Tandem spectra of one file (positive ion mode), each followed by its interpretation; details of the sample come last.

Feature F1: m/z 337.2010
337.2010:100[precursor] 235.1331:97[C14H19O3+] 151.0755:32[C9H11O2+] 97.0285:31[C5H5O2+] 207.1381:18[C13H19O2+] 189.1275:11[C13H17O+] 305.1758:9[C18H25O4+] 123.0804:7 175.1119:6[C12H15O+] 319.2278:6 129.0547:5[C6H9O3+] 191.1431:4[C13H19O+] 319.1906:4[C19H27O4+]
Result: Likely formula C19H28O5 ([M+H]+, ion C19H29O5+). (p = 0.83). tR 7.1 min.

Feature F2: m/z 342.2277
135.0806:100[C9H11O+] 279.1596:67[C16H23O4+] 163.0756:65[C10H11O2+] 111.0805:50[C7H11O+] 97.0650:50[C6H9O+] 113.0598:45[C6H9O2+] 261.1486:42[C16H21O3+] 123.0804:42 181.0862:37[C10H13O3+] 137.0967:30 109.1014:27[C8H13+] 119.0857:26[C9H11+] 243.1385:25[C16H19O2+] 107.0856:23[C8H11+] 173.0967:23[C12H13O+] 177.0917:22[C11H13O2+] 121.1017:22 307.1905:22[C18H27O4+] 93.0701:22[C7H9+] 109.0650:21[C7H9O+] 125.0601:21[C7H9O2+] 117.0701:18[C9H9+] 153.0909:16[C9H13O2+] 179.1070:16[C11H15O2+] 107.0492:16[C7H7O+] 125.0964:16[C8H13O+] 297.1690:15 145.0650:15[C10H9O+] 307.1540:15 123.1170:15[C9H15+] 191.1073:14 139.0757:14[C8H11O2+] 289.1808:14[C18H25O3+] 169.0863:14[C9H13O3+] 149.0964:13[C10H13O+] 91.0543:12[C7H7+]
Result: Composition C18H32NO5+; not identified further. (p = 0.99). tR 7.1 min.

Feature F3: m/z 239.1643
123.0805:100 121.1013:25 101.0598:12[C5H9O2+] 163.1119:10[C11H15O+] 181.1225:6[C11H17O2+] 139.1118:6[C9H15O+] 99.0442:5[C5H7O2+]
Result: Composition C14H23O3+; not identified further. (p = 0.97). tR 7.1 min.

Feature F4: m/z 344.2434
123.0805:100 135.0805:56[C9H11O+] 121.1013:53 251.1644:49[C15H23O3+] 113.0598:48[C6H9O2+] 169.0860:45[C9H13O3+] 281.1753:44[C16H25O4+] 116.0707:41 137.0963:41 97.0650:37[C6H9O+] 109.1014:37[C8H13+] 299.1873:35 195.1381:33[C12H19O2+] 109.0649:32[C7H9O+] 125.0962:31[C8H13O+] 95.0856:28[C7H11+] 291.1973:28 111.0806:28[C7H11O+] 107.0855:28[C8H11+] 309.2080:26 263.1647:24[C16H23O3+] 273.1855:22[C18H25O2+] 245.1541:21[C16H21O2+] 253.1800:21[C15H25O3+] 85.0649:21[C5H9O+] 101.0598:21[C5H9O2+] 123.1168:20[C9H15+] 99.0440:19[C5H7O2+] 133.1012:19 143.1068:19[C8H15O2+] 155.1071:18[C9H15O2+] 135.1167:16[C10H15+] 115.0756:16[C6H11O2+] 119.0856:16[C9H11+] 141.0912:16[C8H13O2+] 147.1173:16[C11H15+]
Result: Composition C18H34NO5+; not identified further. (p = 0.99). tR 7.1 min.

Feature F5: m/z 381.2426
381.2428:100[precursor] 173.0963:30[C12H13O+] 95.0492:20[C6H7O+] 145.1012:14[C11H13+] 161.0962:12[C11H13O+] 151.0755:12[C9H11O2+] 147.0805:12[C10H11O+] 119.0856:9[C9H11+] 157.1013:9[C12H13+] 105.0699:9[C8H9+] 133.1012:9 131.0856:8[C10H11+] 183.1169:7[C14H15+] 201.1274:7[C14H17O+] 165.0911:7[C10H13O2+] 143.0856:7[C11H11+] 203.1432:6[C14H19O+] 123.0804:6 159.1169:6[C12H15+] 173.1323:6[C13H17+] 93.0699:6[C7H9+] 81.0701:6[C6H9+] 171.1169:5[C13H15+] 135.0804:5[C9H11O+] 121.1012:5 109.0648:5[C7H9O+] 107.0856:5[C8H11+] 207.1382:5[C13H19O2+] 221.1541:5[C14H21O2+] 189.1274:5[C13H17O+] 195.1170:4[C15H15+] 169.1009:4[C13H13+] 159.0806:4[C11H11O+] 149.0962:4[C10H13O+] 177.0912:4[C11H13O2+] 199.1118:4[C14H15O+]
Result: Composition C25H33O3+; not identified further. (p = 0.96). tR 7.1 min.

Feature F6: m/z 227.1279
123.0805:100 169.0861:64[C9H13O3+] 109.0649:36[C7H9O+] 121.1013:35 149.0963:35[C10H13O+] 191.1068:20[C12H15O2+] 163.1119:19[C11H15O+] 135.0805:19[C9H11O+] 209.1537:19 227.1278:15[precursor] 113.0598:12[C6H9O2+] 145.1013:9[C11H13+] 111.0441:8[C6H7O2+] 107.0855:7[C8H11+] 173.0962:6[C12H13O+] 139.1118:6[C9H15O+] 81.0701:5[C6H9+] 97.0649:5[C6H9O+] 119.0857:5[C9H11+] 209.1183:5[C12H17O3+] 93.0700:4[C7H9+]
Result: Composition C12H19O4+; not identified further. (p = 1.00). tR 7.1 min.

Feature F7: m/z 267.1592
123.0805:100 169.0861:93[C9H13O3+] 109.0649:79[C7H9O+] 121.1013:47 163.1119:23[C11H15O+] 267.1587:18[precursor] 119.0857:18[C9H11+] 107.0857:16[C8H11+] 109.1013:16[C8H13+] 81.0701:15[C6H9+] 95.0856:15[C7H11+] 139.0757:15[C8H11O2+] 161.1326:14[C12H17+] 185.1328:14[C14H17+] 111.0443:13[C6H7O2+] 135.0806:13[C9H11O+] 203.1433:13[C14H19O+] 133.1012:13 113.0599:13[C6H9O2+] 249.1852:12 123.1168:12[C9H15+] 137.0962:12 189.1273:12[C13H17O+] 209.1175:11[C12H17O3+] 125.0962:11[C8H13O+] 97.0648:11[C6H9O+] 145.1014:11[C11H13+] 249.1480:10[C15H21O3+] 191.1068:10[C12H15O2+] 147.1169:9[C11H15+] 149.0965:8[C10H13O+] 207.1382:8[C13H19O2+] 105.0700:8[C8H9+] 93.0700:8[C7H9+] 151.1120:8[C10H15O+] 141.0910:7[C8H13O2+]
Result: Composition C15H23O4+; not identified further. (p = 1.00). tR 7.1 min.

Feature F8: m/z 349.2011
109.1013:100[C8H13+] 349.2001:12[precursor] 149.0963:10[C10H13O+] 179.0704:10[C10H11O3+] 135.0806:9[C9H11O+] 177.0912:7[C11H13O2+] 123.0805:5 133.0649:5[C9H9O+] 161.0600:4[C10H9O2+] 151.0755:4[C9H11O2+] 331.1899:4[C20H27O4+]
Result: Likely formula C20H28O5 ([M+H]+, ion C20H29O5+). (p = 0.76). tR 7.1 min.

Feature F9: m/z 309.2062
123.0806:100 309.2052:68[precursor] 121.1013:43 111.0806:41[C7H11O+] 113.0598:27[C6H9O2+] 109.1015:26[C8H13+] 137.0964:25 291.1955:23[C18H27O3+] 139.0755:22[C8H11O2+] 153.0911:21[C9H13O2+] 251.1642:21[C15H23O3+] 97.0649:20[C6H9O+] 107.0856:19[C8H11+] 151.0758:19[C9H11O2+] 93.0700:18[C7H9+] 169.0862:18[C9H13O3+] 109.0650:18[C7H9O+] 95.0856:17[C7H11+] 163.1120:16[C11H15O+] 125.0962:16[C8H13O+] 119.0856:15[C9H11+] 291.1584:14 207.1385:13[C13H19O2+] 175.1120:13[C12H15O+] 171.1017:12[C9H15O3+] 133.1014:12 145.1017:12[C11H13+] 189.1276:12[C13H17O+] 159.1171:11[C12H15+] 187.1482:11[C14H19+] 147.1168:11[C11H15+] 273.1850:11[C18H25O2+] 233.1539:11[C15H21O2+] 177.0913:10[C11H13O2+] 165.0916:9[C10H13O2+] 179.1072:9[C11H15O2+]
Result: Composition C18H29O4+; not identified further. (p = 0.98). tR 7.2 min.

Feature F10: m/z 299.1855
121.1013:100 123.0805:88 183.1018:87[C10H15O3+] 125.0598:81[C7H9O2+] 103.0391:37[C4H7O3+] 245.1539:32[C16H21O2+] 137.0962:30 109.1013:27[C8H13+] 139.1119:26[C9H15O+] 143.0704:22[C7H11O3+] 235.1694:21[C15H23O2+] 263.1643:18[C16H23O3+] 125.0961:18[C8H13O+] 101.0598:18[C5H9O2+] 281.1746:17[C16H25O4+] 253.1799:16[C15H25O3+] 119.0856:15[C9H11+] 107.0856:14[C8H11+] 97.0650:14[C6H9O+] 95.0856:14[C7H11+] 155.1069:13[C9H15O2+] 135.0805:13[C9H11O+] 163.1120:12[C11H15O+] 141.0911:12[C8H13O2+] 217.1590:12[C15H21O+] 193.1591:12[C13H21O+] 109.0650:11[C7H9O+] 159.1170:11[C12H15+] 83.0493:10[C5H7O+] 143.1066:9[C8H15O2+] 83.0858:9[C6H11+] 161.0811:9[C7H13O4+] 127.0754:9[C7H11O2+] 85.0650:8[C5H9O+] 153.0911:8[C9H13O2+] 111.0806:8[C7H11O+]
Result: Composition C16H27O5+; not identified further. (p = 1.00). tR 7.2 min.

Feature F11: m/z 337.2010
337.2009:100[precursor] 235.1332:92[C14H19O3+] 151.0755:31[C9H11O2+] 97.0285:29[C5H5O2+] 207.1382:15[C13H19O2+] 189.1275:10[C13H17O+] 305.1752:9[C18H25O4+] 123.0805:7 175.1120:5[C12H15O+] 129.0547:4[C6H9O3+] 319.1905:4[C19H27O4+] 191.1431:4[C13H19O+] 217.1227:4[C14H17O2+]
Result: Likely formula C19H28O5 ([M+H]+, ion C19H29O5+). (p = 0.82). tR 7.2 min.

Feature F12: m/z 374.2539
123.0806:100 125.0963:79[C8H13O+] 121.1014:69 113.0599:60[C6H9O2+] 107.0859:60[C8H11+] 97.0650:56[C6H9O+] 267.1595:49 109.1014:47[C8H13+] 169.0862:45[C9H13O3+] 95.0858:43[C7H11+] 123.1169:42[C9H15+] 111.0805:40[C7H11O+] 109.0649:40[C7H9O+] 137.0964:39 153.0913:38[C9H13O2+] 293.2116:37[C18H29O3+] 167.1072:36[C10H15O2+] 101.0599:34[C5H9O2+] 99.0443:33[C5H7O2+] 139.1119:31[C9H15O+] 115.0755:30[C6H11O2+] 149.0959:29[C10H13O+] 275.2007:28[C18H27O2+] 99.0805:25[C6H11O+] 149.1329:25[C11H17+] 151.1121:25[C10H15O+] 141.0913:24[C8H13O2+] 93.0700:23[C7H9+] 119.0861:23[C9H11+] 255.1236:22 139.0760:21[C8H11O2+] 193.1221:21[C12H17O2+] 235.1691:20 297.1334:20 321.2060:19[C19H29O4+] 81.0702:19[C6H9+]
Result: Likely formula C19H32O6 ([M+NH4]+, ion C19H36NO6+). (p = 0.96). tR 7.2 min.

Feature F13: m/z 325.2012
169.0862:100[C9H13O3+] 123.0805:95 121.1013:75 109.0649:70[C7H9O+] 267.1594:60[C15H23O4+] 163.1120:30[C11H15O+] 139.1119:28[C9H15O+] 185.1327:23 141.0912:17[C8H13O2+] 203.1433:16[C14H19O+] 97.0649:13[C6H9O+] 81.0702:11[C6H9+] 325.2000:11[precursor] 101.0598:10[C5H9O2+] 119.0857:9[C9H11+] 145.1013:9[C11H13+] 213.1278:9[C15H17O+] 111.0442:8[C6H7O2+] 161.1326:8[C12H17+] 151.0757:8[C9H11O2+] 95.0857:8[C7H11+] 113.0598:7[C6H9O2+] 137.0962:7 93.0700:6[C7H9+] 159.1169:6[C12H15+] 115.0755:6[C6H11O2+] 127.0755:6[C7H11O2+] 107.0856:6[C8H11+] 99.0806:5[C6H11O+] 109.1013:5[C8H13+] 307.1906:5[C18H27O4+] 135.0805:5[C9H11O+] 133.1013:5 125.0963:4[C8H13O+]
Result: Composition C18H29O5+; not identified further. (p = 0.99). tR 7.2 min.

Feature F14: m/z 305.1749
263.1645:100[C16H23O3+] 305.1750:24[precursor] 245.1538:11[C16H21O2+] 207.1018:9[C12H15O3+] 147.0807:5[C10H11O+] 227.1432:4[C16H19O+]
Result: Composition C18H25O4+; not identified further. (p = 1.00). tR 7.2 min.

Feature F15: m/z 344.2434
139.0756:100[C8H11O2+] 111.0806:79[C7H11O+] 123.0805:75 273.1852:73[C18H25O2+] 93.0700:60[C7H9+] 121.1013:55 255.1745:52[C18H23O+] 95.0856:48[C7H11+] 291.1954:47[C18H27O3+] 107.0857:45[C8H11+] 109.1013:41[C8H13+] 97.0650:41[C6H9O+] 171.1167:39[C13H15+] 81.0701:38[C6H9+] 135.1169:38[C10H15+] 189.1276:38[C13H17O+] 119.0857:36[C9H11+] 133.1014:35 161.1328:34[C12H17+] 227.1794:34[C17H23+] 113.0598:33[C6H9O2+] 137.0962:32 183.1020:32[C10H15O3+] 157.1014:31[C12H13+] 147.1171:31[C11H15+] 91.0544:30[C7H7+] 213.1644:30[C16H21+] 145.1013:29[C11H13+] 79.0545:29[C6H7+] 195.1380:29[C12H19O2+] 131.0856:28[C10H11+] 105.0700:28[C8H9+] 109.0651:27[C7H9O+] 117.0700:26[C9H9+] 309.2064:26[C18H29O4+] 129.0700:25[C10H9+]
Result: Composition C18H34NO5+; not identified further. (p = 1.00). tR 7.2 min.

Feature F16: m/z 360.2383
267.1594:100[C15H23O4+] 123.0806:94 121.1013:69 113.0599:60[C6H9O2+] 325.2016:58[C18H29O5+] 169.0862:57[C9H13O3+] 97.0649:54[C6H9O+] 127.0754:51[C7H11O2+] 99.0441:47[C5H7O2+] 99.0806:39[C6H11O+] 101.0598:37[C5H9O2+] 95.0856:32[C7H11+] 109.1013:32[C8H13+] 109.0650:31[C7H9O+] 141.0912:31[C8H13O2+] 137.0962:31 139.1120:30[C9H15O+] 179.1068:27[C11H15O2+] 307.1912:26[C18H27O4+] 111.0805:25[C7H11O+] 125.0961:19[C8H13O+] 107.0857:19[C8H11+] 149.0966:18[C10H13O+] 115.0755:17[C6H11O2+] 123.1168:16[C9H15+] 139.0756:16[C8H11O2+] 211.1330:16[C12H19O3+] 163.1119:16[C11H15O+] 279.1955:14[C17H27O3+] 119.0859:13[C9H11+] 81.0701:13[C6H9+] 203.1440:13 157.0862:13[C8H13O3+] 93.0699:12[C7H9+] 289.1801:12[C18H25O3+] 135.1166:11[C10H15+]
Result: Composition C18H34NO6+; not identified further. (p = 1.00). tR 7.2 min.

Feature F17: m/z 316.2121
253.1800:100[C15H25O3+] 281.1752:94[C16H25O4+] 245.1539:91[C16H21O2+] 235.1694:83[C15H23O2+] 299.1858:82[C16H27O5+] 263.1648:78[C16H23O3+] 109.1015:55[C8H13+] 137.0961:49 113.0598:42[C6H9O2+] 193.1589:41[C13H21O+] 107.0857:37[C8H11+] 155.1068:36[C9H15O2+] 217.1591:36[C15H21O+] 135.0806:35[C9H11O+] 97.0649:34[C6H9O+] 153.0910:34[C9H13O2+] 123.0806:34 121.1012:34 125.0961:34[C8H13O+] 111.0805:32[C7H11O+] 111.0443:27[C6H7O2+] 109.0650:25[C7H9O+] 175.1483:25[C13H19+] 99.0806:23[C6H11O+] 133.1017:23 95.0855:22[C7H11+] 177.1274:22 139.0757:22[C8H11O2+] 249.1490:21[C15H21O3+] 119.0858:20[C9H11+] 123.1169:20[C9H15+] 83.0857:19[C6H11+] 189.1642:18[C14H21+] 267.1588:17[C15H23O4+] 221.1522:17 127.0755:17[C7H11O2+]
Result: Composition C16H30NO5+; not identified further. (p = 1.00). tR 7.2 min.

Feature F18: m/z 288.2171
123.0805:100 111.0806:59[C7H11O+] 97.0649:49[C6H9O+] 121.1012:44 253.1802:42[C15H25O3+] 99.0442:39[C5H7O2+] 149.1326:36[C11H17+] 109.1014:31[C8H13+] 239.1283:30 270.2070:30[C15H28NO3+] 125.0962:28[C8H13O+] 235.1694:27[C15H23O2+] 107.0856:26[C8H11+] 93.0701:26[C7H9+] 101.0598:26[C5H9O2+] 113.0598:24[C6H9O2+] 119.0858:24[C9H11+] 123.1168:24[C9H15+] 95.0855:22[C7H11+] 189.1638:22[C14H21+] 243.1597:20[C13H23O4+] 179.1429:20[C12H19O+] 137.0963:19 153.0912:19[C9H13O2+] 109.0653:15[C7H9O+] 115.0752:14[C6H11O2+] 133.1012:14 175.1483:14[C13H19+] 193.1224:13[C12H17O2+] 135.1171:13[C10H15+] 81.0701:12[C6H9+] 147.1168:11[C11H15+] 161.1328:11[C12H17+] 211.1334:11[C12H19O3+] 155.1071:11[C9H15O2+] 105.0700:11[C8H9+]
Result: Best ion formula, uncertain: C15H30NO4+. (p = 0.80). tR 7.2 min.

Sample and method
Source: Pseudo-nitzschia cuspidata
MS platform: Q Exactive
Study design: Cultures of the diatom Pseudo-nitzschia cuspidata treated with jasmonic acid were analysed by LC-MS on a Q Exactive, alongside domoic acid and related standards, blanks and QC runs.
Treatment: jasmonic acid
Method: Q Exactive
Study: 220420 PcuspJA EnvMetabOrbi
MassIVE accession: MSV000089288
